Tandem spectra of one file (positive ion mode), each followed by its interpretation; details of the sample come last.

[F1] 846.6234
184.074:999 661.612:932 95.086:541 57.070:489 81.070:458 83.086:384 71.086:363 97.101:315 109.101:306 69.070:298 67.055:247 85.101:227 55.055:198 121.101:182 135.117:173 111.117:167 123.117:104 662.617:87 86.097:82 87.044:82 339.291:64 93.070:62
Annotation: phosphatidylserine; PS 40:1; C46H88NO10P; [M+H]+. Retention time: 312 s.
Peak formulas, by exact mass: 55.055 C4H7+ | 57.070 C4H9+ | 67.055 C5H7+ | 69.070 C5H9+ | 71.086 C5H11+ | 81.070 C6H9+ | 83.086 C6H11+ | 85.101 C6H13+ | 87.044 C4H7O2+ | 93.070 C7H9+ | 95.086 C7H11+ | 97.101 C7H13+ | 109.101 C8H13+ | 111.117 C8H15+ | 121.101 C9H13+ | 123.117 C9H15+ | 135.117 C10H15+ | 339.291 C21H39O3+ | 661.612 C43H81O4+

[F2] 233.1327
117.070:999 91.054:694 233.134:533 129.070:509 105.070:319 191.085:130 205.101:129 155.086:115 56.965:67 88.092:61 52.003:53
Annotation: Ion formula C18H17+; adduct and structure open. Retention time: 293 s.
Peak formulas, by exact mass: 91.054 C7H7+ | 105.070 C8H9+ | 117.070 C9H9+ | 129.070 C10H9+ | 155.086 C12H11+ (loss of C6H6) | 191.085 C15H11+ (loss of C3H6) | 205.101 C16H13+ (loss of C2H4) | 233.134 C18H17+ (precursor)

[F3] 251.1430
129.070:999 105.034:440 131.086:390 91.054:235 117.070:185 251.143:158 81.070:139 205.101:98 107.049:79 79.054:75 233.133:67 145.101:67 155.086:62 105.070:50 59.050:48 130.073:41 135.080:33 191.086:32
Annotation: Ion formula C18H19O+; adduct and structure open. Retention time: 292 s.
Peak formulas, by exact mass: 59.050 C3H7O+ | 79.054 C6H7+ | 81.070 C6H9+ | 91.054 C7H7+ | 105.034 C7H5O+ | 105.070 C8H9+ | 107.049 C7H7O+ | 117.070 C9H9+ | 129.070 C10H9+ | 131.086 C10H11+ | 145.101 C11H13+ | 155.086 C12H11+ (loss of C6H8O) | 205.101 C16H13+ (loss of C2H6O) | 233.133 C18H17+ (loss of H2O) | 251.143 C18H19O+ (precursor)

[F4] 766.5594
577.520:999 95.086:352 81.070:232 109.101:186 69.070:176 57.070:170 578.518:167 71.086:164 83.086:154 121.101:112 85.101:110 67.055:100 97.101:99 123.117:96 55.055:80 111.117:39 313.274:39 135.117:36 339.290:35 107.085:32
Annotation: PG 34:1, C40H77O10P, [M+NH4]+; phosphatidylglycerol (or its isomer BMP) by its class-specific fragments. Retention time: 310 s.
Peak formulas, by exact mass: 55.055 C4H7+ | 57.070 C4H9+ | 67.055 C5H7+ | 69.070 C5H9+ | 71.086 C5H11+ | 81.070 C6H9+ | 83.086 C6H11+ | 85.101 C6H13+ | 95.086 C7H11+ | 97.101 C7H13+ | 109.101 C8H13+ | 121.101 C9H13+ | 123.117 C9H15+ | 577.520 C37H69O4+

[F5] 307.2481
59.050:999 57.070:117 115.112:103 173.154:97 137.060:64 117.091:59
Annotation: Likely formula C16H34O5 ([M+H]+, ion C16H35O5+). Class: Organooxygen compounds. Retention time: 266 s.
Peak formulas, by exact mass: 57.070 C4H9+ | 59.050 C3H7O+ | 115.112 C7H15O+ | 117.091 C6H13O2+ | 173.154 C10H21O2+
Chance of each structure for C16H34O5 [M+H]+: CCCCOCC(C)OCC(C)OCC(C)OCC(C)O 0.30 | 3-[3-[3-(3-butoxypropoxy)propoxy]propoxy]propan-1-ol, CCCCOCCCOCCCOCCCOCCCO 0.24 | 2-[2-[2-(2-butoxypropoxy)propoxy]propoxy]propan-1-ol, CCCCOC(C)COC(C)COC(C)COC(C)CO 0.05 | none of these 0.41

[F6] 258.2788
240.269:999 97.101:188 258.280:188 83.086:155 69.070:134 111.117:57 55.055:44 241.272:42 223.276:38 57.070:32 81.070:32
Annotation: Likely formula C16H35NO ([M+H]+, ion C16H36NO+). Retention time: 276 s.
Peak formulas, by exact mass: 55.055 C4H7+ | 69.070 C5H9+ | 83.086 C6H11+ | 97.101 C7H13+ | 111.117 C8H15+ | 240.269 C16H34N+ (loss of H2O) | 258.280 C16H36NO+ (precursor)
Chance of each structure for C16H35NO [M+H]+: 1-aminohexadecan-2-ol, CCCCCCCCCCCCCCC(O)CN 0.22 | CCCCCCCCCCCCC(O)CCCN (in silico) 0.03 | none of these 0.75

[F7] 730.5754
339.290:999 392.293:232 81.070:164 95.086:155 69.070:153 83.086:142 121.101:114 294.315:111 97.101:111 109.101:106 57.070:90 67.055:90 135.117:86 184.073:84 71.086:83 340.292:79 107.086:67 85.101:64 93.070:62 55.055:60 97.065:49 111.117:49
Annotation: Ion formula C41H81NO7P+; adduct and structure open. Class: Glycerophospholipids. Retention time: 308 s.
Peak formulas, by exact mass: 55.055 C4H7+ | 57.070 C4H9+ | 67.055 C5H7+ | 69.070 C5H9+ | 71.086 C5H11+ | 81.070 C6H9+ | 83.086 C6H11+ | 85.101 C6H13+ | 93.070 C7H9+ | 95.086 C7H11+ | 97.065 C6H9O+ | 97.101 C7H13+ | 107.086 C8H11+ | 109.101 C8H13+ | 111.117 C8H15+ | 121.101 C9H13+ | 135.117 C10H15+ | 184.073 C5H15NO4P+ | 294.315 C20H40N+ | 339.290 C21H39O3+ | 392.293 C20H43NO4P+

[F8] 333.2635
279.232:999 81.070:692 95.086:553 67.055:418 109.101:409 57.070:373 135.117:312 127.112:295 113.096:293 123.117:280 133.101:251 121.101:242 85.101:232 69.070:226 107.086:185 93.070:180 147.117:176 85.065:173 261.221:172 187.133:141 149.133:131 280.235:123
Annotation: Likely formula C18H36O5 ([M+H]+, ion C18H37O5+). Class: Fatty Acyls. Retention time: 263 s.
Peak formulas, by exact mass: 57.070 C4H9+ | 67.055 C5H7+ | 69.070 C5H9+ | 81.070 C6H9+ | 85.065 C5H9O+ | 85.101 C6H13+ | 93.070 C7H9+ | 95.086 C7H11+ | 107.086 C8H11+ | 109.101 C8H13+ | 113.096 C7H13O+ | 121.101 C9H13+ | 123.117 C9H15+ | 127.112 C8H15O+ | 133.101 C10H13+ | 135.117 C10H15+ | 147.117 C11H15+ | 149.133 C11H17+ | 187.133 C10H19O3+ | 261.221 C18H29O+ (loss of H8O4) | 279.232 C18H31O2+ (loss of 3 H2O)
Chance of each structure for C18H36O5 [M+H]+: CCCCCC(O)C(O)CC(O)CCCCCCCCC(=O)O (in silico) 0.05 | 9,10,13-trihydroxystearic acid, CCCCCC(O)CCC(O)C(O)CCCCCCCC(=O)O 0.04 | 9,12,13-trihydroxyoctadecanoic acid, CCCCCC(O)C(O)CCC(O)CCCCCCCC(=O)O (in silico) 0.03 | none of these 0.88

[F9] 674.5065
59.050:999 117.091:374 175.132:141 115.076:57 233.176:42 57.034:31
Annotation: PPG (11), CC(O)COC(C)COC(C)COC(C)COC(C)COC(C)COC(C)COC(C)COC(C)COC(C)COC(C)CO; C33H68O12, [M+NH4]+. No standard was run. Class: Organooxygen compounds. Retention time: 282 s.
Peak formulas, by exact mass: 59.050 C3H7O+ | 115.076 C6H11O2+ | 117.091 C6H13O2+ | 175.132 C9H19O3+
Chance of each structure for C33H68O12 [M+NH4]+: PPG (11), CC(O)COC(C)COC(C)COC(C)COC(C)COC(C)COC(C)COC(C)COC(C)COC(C)COC(C)CO 0.94 | none of these 0.06

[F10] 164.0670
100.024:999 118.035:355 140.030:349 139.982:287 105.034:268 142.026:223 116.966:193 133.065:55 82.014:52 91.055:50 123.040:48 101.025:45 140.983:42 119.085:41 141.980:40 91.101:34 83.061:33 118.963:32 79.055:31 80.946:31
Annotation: Unknown. Retention time: 259 s.

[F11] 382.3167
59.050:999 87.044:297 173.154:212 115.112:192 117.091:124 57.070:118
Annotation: Likely formula C19H40O6 ([M+NH4]+, ion C19H44NO6+). Class: Organooxygen compounds. Retention time: 288 s.
Peak formulas, by exact mass: 57.070 C4H9+ | 59.050 C3H7O+ | 87.044 C4H7O2+ | 115.112 C7H15O+ | 117.091 C6H13O2+ | 173.154 C10H21O2+
Chance of each structure for C19H40O6 [M+NH4]+: 5,8,11,14-tetramethyl-4,7,10,13,16-pentaoxaicosan-2-ol, CCCCOCC(C)OCC(C)OCC(C)OCC(C)OCC(C)O 0.21 | CCCCOC(C)COC(C)COC(C)COC(C)COC(C)CO 0.10 | CC(C)COC(C)COC(C)COC(C)COC(C)COC(C)CO 0.06 | none of these 0.63

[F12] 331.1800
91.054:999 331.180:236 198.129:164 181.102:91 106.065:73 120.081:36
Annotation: Likely formula C22H22N2O ([M+H]+, ion C22H23N2O+). Retention time: 305 s.
Peak formulas, by exact mass: 91.054 C7H7+ | 106.065 C7H8N+ | 181.102 C14H13+ | 198.129 C14H16N+ | 331.180 C22H23N2O+ (precursor)

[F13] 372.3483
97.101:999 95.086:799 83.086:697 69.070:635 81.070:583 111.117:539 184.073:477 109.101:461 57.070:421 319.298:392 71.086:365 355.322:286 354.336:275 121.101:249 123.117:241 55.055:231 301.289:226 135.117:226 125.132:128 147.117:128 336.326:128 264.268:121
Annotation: Best formula C22H45NO3 as [M+H]+; not identified further. Retention time: 317 s.
Peak formulas, by exact mass: 55.055 C4H7+ | 57.070 C4H9+ | 69.070 C5H9+ | 71.086 C5H11+ | 81.070 C6H9+ | 83.086 C6H11+ | 95.086 C7H11+ | 97.101 C7H13+ | 109.101 C8H13+ | 111.117 C8H15+ | 121.101 C9H13+ | 123.117 C9H15+ | 125.132 C9H17+ | 135.117 C10H15+ | 147.117 C11H15+ | 301.289 C22H37+ (loss of H9NO3) | 336.326 C22H42NO+ (loss of 2 H2O) | 354.336 C22H44NO2+ (loss of H2O) | 355.322 C22H43O3+ (loss of NH3)

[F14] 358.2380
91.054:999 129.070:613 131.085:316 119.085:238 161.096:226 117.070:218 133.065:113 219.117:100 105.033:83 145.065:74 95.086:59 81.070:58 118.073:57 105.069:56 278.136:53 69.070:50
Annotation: Likely formula C22H28O3 ([M+NH4]+, ion C22H32NO3+). Retention time: 298 s.
Peak formulas, by exact mass: 69.070 C5H9+ | 81.070 C6H9+ | 91.054 C7H7+ | 95.086 C7H11+ | 105.033 C7H5O+ | 105.069 C8H9+ | 117.070 C9H9+ | 119.085 C9H11+ | 129.070 C10H9+ | 131.085 C10H11+ | 133.065 C9H9O+ | 145.065 C10H9O+ | 161.096 C11H13O+

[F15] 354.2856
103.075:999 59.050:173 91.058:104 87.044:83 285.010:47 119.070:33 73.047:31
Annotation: Likely formula C17H36O6 ([M+NH4]+, ion C17H40NO6+). Class: Organooxygen compounds. Retention time: 296 s.
Peak formulas, by exact mass: 59.050 C3H7O+ | 87.044 C4H7O2+ | 103.075 C5H11O2+
Chance of each structure for C17H36O6 [M+NH4]+: CCCCOCCOCCOCOCCOCCOCCCC 0.42 | none of these 0.58

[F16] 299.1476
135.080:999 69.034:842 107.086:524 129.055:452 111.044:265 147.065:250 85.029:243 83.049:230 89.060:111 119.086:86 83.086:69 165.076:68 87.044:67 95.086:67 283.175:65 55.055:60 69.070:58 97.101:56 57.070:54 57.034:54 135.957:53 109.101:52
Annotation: Likely formula C15H22O6 ([M+H]+, ion C15H23O6+). Retention time: 292 s.
Peak formulas, by exact mass: 55.055 C4H7+ | 57.034 C3H5O+ | 57.070 C4H9+ | 69.034 C4H5O+ | 69.070 C5H9+ | 83.049 C5H7O+ | 83.086 C6H11+ | 85.029 C4H5O2+ | 87.044 C4H7O2+ | 89.060 C4H9O2+ | 95.086 C7H11+ | 97.101 C7H13+ | 107.086 C8H11+ | 109.101 C8H13+ | 111.044 C6H7O2+ | 119.086 C9H11+ | 129.055 C6H9O3+ | 135.080 C9H11O+ | 147.065 C6H11O4+ | 165.076 C6H13O5+
Chance of each structure for C15H22O6 [M+H]+: Cc1ccc(C2OCC(O)C(C(O)C(O)CO)O2)cc1C 0.14 | Cc1ccc(C2OC(CO)C(O)C(C(O)CO)O2)cc1C 0.11 | Cc1ccc(C2OCC(O)C(C(O)C(O)CO)O2)c(C)c1 0.05 | none of these 0.70

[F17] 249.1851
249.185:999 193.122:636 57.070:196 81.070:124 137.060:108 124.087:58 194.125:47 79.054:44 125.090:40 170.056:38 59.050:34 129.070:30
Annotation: Likely formula C16H24O2 ([M+H]+, ion C16H25O2+). Retention time: 313 s.
Peak formulas, by exact mass: 57.070 C4H9+ | 59.050 C3H7O+ | 79.054 C6H7+ | 81.070 C6H9+ | 129.070 C10H9+ | 137.060 C8H9O2+ | 193.122 C12H17O2+ (loss of C4H8) | 249.185 C16H25O2+ (precursor)
Chance of each structure for C16H24O2 [M+H]+: 3',5'-Bis(tert-butyl)-4'-hydroxyacetophenone, CC(=O)c1cc(C(C)(C)C)c(O)c(C(C)(C)C)c1 0.36 | none of these 0.64

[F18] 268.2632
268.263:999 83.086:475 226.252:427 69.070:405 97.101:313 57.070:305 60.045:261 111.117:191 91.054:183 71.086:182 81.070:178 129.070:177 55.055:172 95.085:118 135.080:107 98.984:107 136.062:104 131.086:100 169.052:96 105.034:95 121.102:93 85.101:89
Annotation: Ion formula C17H34NO+; adduct and structure open. Retention time: 295 s.
Peak formulas, by exact mass: 55.055 C4H7+ | 57.070 C4H9+ | 60.045 C2H6NO+ | 69.070 C5H9+ | 71.086 C5H11+ | 81.070 C6H9+ | 83.086 C6H11+ | 85.101 C6H13+ | 91.054 C7H7+ | 95.085 C7H11+ | 97.101 C7H13+ | 111.117 C8H15+ | 121.102 C9H13+ | 226.252 C15H32N+ (loss of C2H2O) | 268.263 C17H34NO+ (precursor)

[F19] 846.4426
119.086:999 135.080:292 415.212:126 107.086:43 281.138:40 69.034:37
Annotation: No confident match or formula. Retention time: 291 s.

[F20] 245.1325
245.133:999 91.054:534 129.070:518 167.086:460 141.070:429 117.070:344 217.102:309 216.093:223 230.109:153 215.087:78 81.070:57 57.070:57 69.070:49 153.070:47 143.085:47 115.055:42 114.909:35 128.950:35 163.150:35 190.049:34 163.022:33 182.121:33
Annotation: Ion formula C19H17+; adduct and structure open. Retention time: 303 s.
Peak formulas, by exact mass: 57.070 C4H9+ | 69.070 C5H9+ | 81.070 C6H9+ | 91.054 C7H7+ | 115.055 C9H7+ | 117.070 C9H9+ | 129.070 C10H9+ | 141.070 C11H9+ | 143.085 C11H11+ | 153.070 C12H9+ (loss of C7H8) | 167.086 C13H11+ (loss of C6H6) | 215.087 C17H11+ (loss of C2H6) | 216.093 C17H12+• | 217.102 C17H13+ (loss of C2H4) | 230.109 C18H14+• | 245.133 C19H17+ (precursor)

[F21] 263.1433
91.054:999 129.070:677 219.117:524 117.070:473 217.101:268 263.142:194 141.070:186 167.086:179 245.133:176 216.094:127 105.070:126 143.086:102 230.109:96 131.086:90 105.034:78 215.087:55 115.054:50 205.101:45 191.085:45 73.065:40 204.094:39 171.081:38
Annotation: Ion formula C19H19O+; adduct and structure open. Retention time: 297 s.
Peak formulas, by exact mass: 91.054 C7H7+ | 105.034 C7H5O+ | 105.070 C8H9+ | 115.054 C9H7+ | 117.070 C9H9+ | 129.070 C10H9+ | 131.086 C10H11+ | 141.070 C11H9+ | 143.086 C11H11+ | 167.086 C13H11+ (loss of C6H8O) | 191.085 C15H11+ (loss of C4H8O) | 205.101 C16H13+ (loss of C3H6O) | 215.087 C17H11+ (loss of C2H8O) | 216.094 C17H12+• | 217.101 C17H13+ (loss of C2H6O) | 219.117 C17H15+ (loss of C2H4O) | 245.133 C19H17+ (loss of H2O) | 263.142 C19H19O+ (precursor)

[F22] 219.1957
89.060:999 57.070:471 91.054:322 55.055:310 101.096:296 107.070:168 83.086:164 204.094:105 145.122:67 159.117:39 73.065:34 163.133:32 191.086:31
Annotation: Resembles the [M+H]+ spectrum of Tetraethyleneglycol monobutyl ether (CCCCOCCOCCOCCOCCO, m/z 251.1853); the precursor differs by -O2. Formula C12H26O3, [M+H]+. The link is tentative. Retention time: 298 s.
Peak formulas, by exact mass: 55.055 C4H7+ | 57.070 C4H9+ | 73.065 C4H9O+ | 83.086 C6H11+ | 101.096 C6H13O+ | 107.070 C4H11O3+ | 145.122 C8H17O2+ (loss of C4H10O) | 163.133 C8H19O3+ (loss of C4H8)

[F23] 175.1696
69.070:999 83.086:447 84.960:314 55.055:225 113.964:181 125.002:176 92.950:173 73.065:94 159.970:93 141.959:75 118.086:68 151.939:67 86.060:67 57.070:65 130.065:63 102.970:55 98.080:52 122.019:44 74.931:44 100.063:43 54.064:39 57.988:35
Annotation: Likely formula C10H22O2 ([M+H]+, ion C10H23O2+). Retention time: 270 s.
Peak formulas, by exact mass: 55.055 C4H7+ | 57.070 C4H9+ | 69.070 C5H9+ | 73.065 C4H9O+ | 83.086 C6H11+ (loss of C4H12O2)

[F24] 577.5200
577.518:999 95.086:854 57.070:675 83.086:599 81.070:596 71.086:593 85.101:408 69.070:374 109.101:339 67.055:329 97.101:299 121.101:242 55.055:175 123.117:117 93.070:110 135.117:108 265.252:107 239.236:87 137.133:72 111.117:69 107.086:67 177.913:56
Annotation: Ion formula C37H69O4+; adduct and structure open. Class: Glycerolipids. Retention time: 312 s.
Peak formulas, by exact mass: 55.055 C4H7+ | 57.070 C4H9+ | 67.055 C5H7+ | 69.070 C5H9+ | 71.086 C5H11+ | 81.070 C6H9+ | 83.086 C6H11+ | 85.101 C6H13+ | 93.070 C7H9+ | 95.086 C7H11+ | 97.101 C7H13+ | 107.086 C8H11+ | 109.101 C8H13+ | 111.117 C8H15+ | 121.101 C9H13+ | 123.117 C9H15+ | 135.117 C10H15+ | 137.133 C10H17+ | 239.236 C16H31O+ | 265.252 C18H33O+ | 577.518 C37H69O4+ (precursor)

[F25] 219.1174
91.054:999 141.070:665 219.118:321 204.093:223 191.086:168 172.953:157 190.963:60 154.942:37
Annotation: Ion formula C17H15+; adduct and structure open. Another ion of the same compound would help confirm this. Retention time: 259 s.
Peak formulas, by exact mass: 91.054 C7H7+ | 141.070 C11H9+ (loss of C6H6) | 191.086 C15H11+ (loss of C2H4) | 204.093 C16H12+• | 219.118 C17H15+ (precursor)

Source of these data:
Instrument: Q Exactive
Sample metadata: method: C18 positive ESI, Q Exactive; run type: blank
Project: Amerindians UrbanizationGradient
Repository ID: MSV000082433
